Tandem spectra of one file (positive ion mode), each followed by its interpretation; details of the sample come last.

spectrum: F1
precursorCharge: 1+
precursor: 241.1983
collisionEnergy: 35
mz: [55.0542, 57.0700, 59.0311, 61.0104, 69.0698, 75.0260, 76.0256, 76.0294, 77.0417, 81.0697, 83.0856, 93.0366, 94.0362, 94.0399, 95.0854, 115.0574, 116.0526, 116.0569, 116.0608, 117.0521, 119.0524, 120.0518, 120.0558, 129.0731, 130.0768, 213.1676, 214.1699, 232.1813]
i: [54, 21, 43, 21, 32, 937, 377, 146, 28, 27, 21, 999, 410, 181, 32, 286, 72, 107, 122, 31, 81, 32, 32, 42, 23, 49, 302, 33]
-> Unassigned. RT 9.1 min.

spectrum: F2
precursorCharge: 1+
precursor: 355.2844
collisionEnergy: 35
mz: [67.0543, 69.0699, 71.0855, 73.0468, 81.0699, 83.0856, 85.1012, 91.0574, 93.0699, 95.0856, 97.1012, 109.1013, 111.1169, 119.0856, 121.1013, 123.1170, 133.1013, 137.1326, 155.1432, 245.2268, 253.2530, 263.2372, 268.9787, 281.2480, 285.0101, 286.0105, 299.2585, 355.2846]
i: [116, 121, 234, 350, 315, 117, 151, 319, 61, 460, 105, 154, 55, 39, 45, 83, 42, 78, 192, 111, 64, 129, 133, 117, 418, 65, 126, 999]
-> Ion C21H39O4+, likely [M+H]+ of C21H38O4; structure open. RT 9.3 min.
Assigned peaks: 67.0543: C5H7+; 69.0699: C5H9+; 71.0855: C5H11+; 81.0699: C6H9+; 83.0856: C6H11+; 85.1012: C6H13+; 93.0699: C7H9+; 95.0856: C7H11+; 97.1012: C7H13+; 109.1013: C8H13+; 111.1169: C8H15+; 119.0856: C9H11+; 121.1013: C9H13+; 123.1170: C9H15+; 133.1013: C10H13+; 137.1326: C10H17+; 155.1432: C10H19O+; 245.2268: C18H29+ (loss of C3H10O4); 253.2530: C17H33O+ (loss of C4H6O3); 263.2372: C18H31O+ (loss of C3H8O3); 281.2480: C18H33O2+ (loss of C3H6O2); 299.2585: C18H35O3+ (loss of C3H4O); 355.2846: precursor

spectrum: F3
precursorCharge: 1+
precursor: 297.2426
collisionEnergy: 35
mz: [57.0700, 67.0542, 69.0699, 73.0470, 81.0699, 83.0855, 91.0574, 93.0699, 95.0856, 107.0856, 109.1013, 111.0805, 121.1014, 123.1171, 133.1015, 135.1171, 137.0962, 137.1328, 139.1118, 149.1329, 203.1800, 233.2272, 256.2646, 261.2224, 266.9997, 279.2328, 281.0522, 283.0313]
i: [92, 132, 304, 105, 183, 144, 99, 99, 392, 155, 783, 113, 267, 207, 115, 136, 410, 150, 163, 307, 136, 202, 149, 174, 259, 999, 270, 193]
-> The ion is C18H33O3+. RT 8.7 min.
Assigned peaks: 57.0700: C4H9+; 67.0542: C5H7+; 69.0699: C5H9+; 81.0699: C6H9+; 83.0855: C6H11+; 93.0699: C7H9+; 95.0856: C7H11+; 107.0856: C8H11+ (loss of C10H22O3); 109.1013: C8H13+ (loss of C10H20O3); 111.0805: C7H11O+ (loss of C11H22O2); 121.1014: C9H13+ (loss of C9H20O3); 123.1171: C9H15+ (loss of C9H18O3); 133.1015: C10H13+ (loss of C8H20O3); 135.1171: C10H15+ (loss of C8H18O3); 137.0962: C9H13O+ (loss of C9H20O2); 137.1328: C10H17+ (loss of C8H16O3); 139.1118: C9H15O+ (loss of C9H18O2); 149.1329: C11H17+ (loss of C7H16O3); 203.1800: C15H23+ (loss of C3H10O3); 233.2272: C17H29+ (loss of CH2O2 + H2O); 279.2328: C18H31O2+ (loss of H2O)

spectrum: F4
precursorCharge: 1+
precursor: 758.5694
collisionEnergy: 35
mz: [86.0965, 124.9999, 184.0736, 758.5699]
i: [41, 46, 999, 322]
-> [M+H]+ of PC 34:2, C42H80NO8P. RT 9.3 min.
Assigned peaks: 86.0965: C5H12N+; 124.9999: C2H6O4P+; 184.0736: C5H15NO4P+; 758.5699: precursor

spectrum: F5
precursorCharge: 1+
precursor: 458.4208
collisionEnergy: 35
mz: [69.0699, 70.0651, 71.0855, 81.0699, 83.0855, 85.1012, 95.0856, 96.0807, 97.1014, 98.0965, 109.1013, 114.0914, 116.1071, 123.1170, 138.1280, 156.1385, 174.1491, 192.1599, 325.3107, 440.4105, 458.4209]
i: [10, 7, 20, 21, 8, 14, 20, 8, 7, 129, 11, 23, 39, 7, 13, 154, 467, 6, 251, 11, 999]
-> The ion is C27H56NO4+. Likely class: Fatty Acyls. RT 8.8 min.
Assigned peaks: 71.0855: C5H11+; 81.0699: C6H9+; 95.0856: C7H11+; 98.0965: C6H12N+; 114.0914: C6H12NO+; 116.1071: C6H14NO+; 156.1385: C9H18NO+; 174.1491: C9H20NO2+; 325.3107: C21H41O2+ (loss of C6H15NO2); 458.4209: precursor

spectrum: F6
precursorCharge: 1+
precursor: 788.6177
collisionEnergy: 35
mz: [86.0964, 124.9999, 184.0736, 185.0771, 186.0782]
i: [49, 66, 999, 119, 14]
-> phosphatidylcholine; PC 36:1; C44H86NO8P; [M+H]+. Only the total of carbons and double bonds is known. RT 9.2 min.
Assigned peaks: 86.0964: C5H12N+; 124.9999: C2H6O4P+; 184.0736: C5H15NO4P+

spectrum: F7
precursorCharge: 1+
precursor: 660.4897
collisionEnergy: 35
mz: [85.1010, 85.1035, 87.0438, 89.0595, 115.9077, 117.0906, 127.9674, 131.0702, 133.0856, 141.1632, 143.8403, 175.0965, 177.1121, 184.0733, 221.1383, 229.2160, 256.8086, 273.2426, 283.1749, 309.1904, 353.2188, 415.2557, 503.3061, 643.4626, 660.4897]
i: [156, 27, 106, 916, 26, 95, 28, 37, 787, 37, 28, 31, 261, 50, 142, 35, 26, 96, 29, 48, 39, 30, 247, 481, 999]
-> Ion C32H70NO12+, likely [M+NH4]+ of C32H66O12; structure open. Likely class: Organooxygen compounds. RT 8.9 min.
Assigned peaks: 85.1010: C6H13+; 87.0438: C4H7O2+; 89.0595: C4H9O2+; 117.0906: C6H13O2+; 131.0702: C6H11O3+; 133.0856: C6H13O3+; 141.1632: C10H21+; 177.1121: C8H17O4+; 221.1383: C10H21O5+; 273.2426: C16H33O3+; 309.1904: C14H29O7+; 503.3061: C22H47O12+ (loss of C10H23N); 643.4626: C32H67O12+ (loss of NH3); 660.4897: precursor
Ranked candidates for C32H66O12 [M+NH4]+: CCCCCCCCCCOCCOCCOCCOCCOCCOCCOCCOCCOCCOCCOCCO: 0.44; not listed: 0.56

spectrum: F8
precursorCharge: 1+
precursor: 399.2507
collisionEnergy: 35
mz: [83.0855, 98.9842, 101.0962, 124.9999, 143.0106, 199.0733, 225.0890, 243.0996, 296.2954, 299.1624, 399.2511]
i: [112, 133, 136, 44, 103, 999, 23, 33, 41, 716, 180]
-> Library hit: Tri(butoxyethyl)phosphate; C18H39O7P; [M+H]+; CCCCOCCOP(=O)(OCCOCCCC)OCCOCCCC. No standard was run, so an isomer is possible. Belongs to Organic phosphoric acids and derivatives. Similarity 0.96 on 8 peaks. RT 9.0 min.
Assigned peaks: 83.0855: C6H11+; 98.9842: H4O4P+; 101.0962: C6H13O+ from *CCOCCCC; 124.9999: C2H6O4P+; 143.0106: C2H8O5P+; 199.0733: C6H16O5P+; 225.0890: C8H18O5P+ (loss of C10H22O2); 243.0996: C8H20O6P+ (loss of C10H20O); 299.1624: C12H28O6P+ from *OP(=O)(OCCOCCCC)OCCOCCCC; 399.2511: precursor

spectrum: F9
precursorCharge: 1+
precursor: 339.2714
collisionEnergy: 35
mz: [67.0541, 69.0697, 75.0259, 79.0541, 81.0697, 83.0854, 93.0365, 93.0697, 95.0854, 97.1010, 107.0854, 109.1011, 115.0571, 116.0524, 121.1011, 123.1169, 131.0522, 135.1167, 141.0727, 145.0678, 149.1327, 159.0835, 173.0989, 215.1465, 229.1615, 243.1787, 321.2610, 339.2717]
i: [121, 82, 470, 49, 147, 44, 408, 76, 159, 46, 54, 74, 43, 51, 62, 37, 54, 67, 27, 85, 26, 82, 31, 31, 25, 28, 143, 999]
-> Level 4: C21H39OS+. RT 9.3 min.
Assigned peaks: 67.0541: C5H7+; 69.0697: C5H9+; 75.0259: C3H7S+; 79.0541: C6H7+; 81.0697: C6H9+; 83.0854: C6H11+; 93.0365: C3H9OS+; 93.0697: C7H9+; 95.0854: C7H11+; 97.1010: C7H13+; 107.0854: C8H11+; 109.1011: C8H13+; 115.0571: C6H11S+; 121.1011: C9H13+; 123.1169: C9H15+; 131.0522: C6H11OS+; 135.1167: C10H15+; 141.0727: C8H13S+ (loss of C13H26O); 145.0678: C7H13OS+ (loss of C14H26); 149.1327: C11H17+ (loss of C10H22OS); 159.0835: C8H15OS+ (loss of C13H24); 173.0989: C9H17OS+ (loss of C12H22); 215.1465: C12H23OS+ (loss of C9H16); 229.1615: C13H25OS+ (loss of C8H14); 321.2610: C21H37S+ (loss of H2O); 339.2717: precursor

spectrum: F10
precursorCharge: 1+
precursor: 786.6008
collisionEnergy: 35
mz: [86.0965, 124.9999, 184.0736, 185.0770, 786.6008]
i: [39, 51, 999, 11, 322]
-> The ion is C44H85NO8P+. Likely class: Glycerophospholipids. RT 9.2 min.
Assigned peaks: 124.9999: C2H6O4P+; 184.0736: C5H15NO4P+; 786.6008: precursor

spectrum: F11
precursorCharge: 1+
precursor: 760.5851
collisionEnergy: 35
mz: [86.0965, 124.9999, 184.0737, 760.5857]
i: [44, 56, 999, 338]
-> Ion C42H83NO8P+, likely [M+H]+ of C42H82NO8P; structure open. Likely class: Glycerophospholipids. RT 9.3 min.
Assigned peaks: 86.0965: C5H12N+; 124.9999: C2H6O4P+; 184.0737: C5H15NO4P+; 760.5857: precursor

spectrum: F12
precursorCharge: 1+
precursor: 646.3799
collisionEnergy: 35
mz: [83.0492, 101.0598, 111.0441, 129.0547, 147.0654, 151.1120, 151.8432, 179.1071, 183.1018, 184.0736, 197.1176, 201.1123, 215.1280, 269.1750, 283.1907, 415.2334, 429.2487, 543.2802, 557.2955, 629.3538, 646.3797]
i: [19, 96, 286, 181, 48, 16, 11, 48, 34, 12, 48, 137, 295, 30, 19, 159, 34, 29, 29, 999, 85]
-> Level 4: C32H52O12 | [M+NH4]+. RT 9.1 min.
Assigned peaks: 101.0598: C5H9O2+; 111.0441: C6H7O2+; 129.0547: C6H9O3+; 147.0654: C6H11O4+; 179.1071: C11H15O2+; 197.1176: C11H17O3+; 201.1123: C10H17O4+; 215.1280: C11H19O4+; 415.2334: C21H35O8+; 629.3538: C32H53O12+ (loss of NH3); 646.3797: precursor

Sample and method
Species: Homo sapiens
Acquired on: Thermo Orbitrap Fusion Lumos Tribrid
Clinical group: leukemia
Method: reversed-phase positive mode
Material: pre-infusion CD19 CAR-T cells
Sample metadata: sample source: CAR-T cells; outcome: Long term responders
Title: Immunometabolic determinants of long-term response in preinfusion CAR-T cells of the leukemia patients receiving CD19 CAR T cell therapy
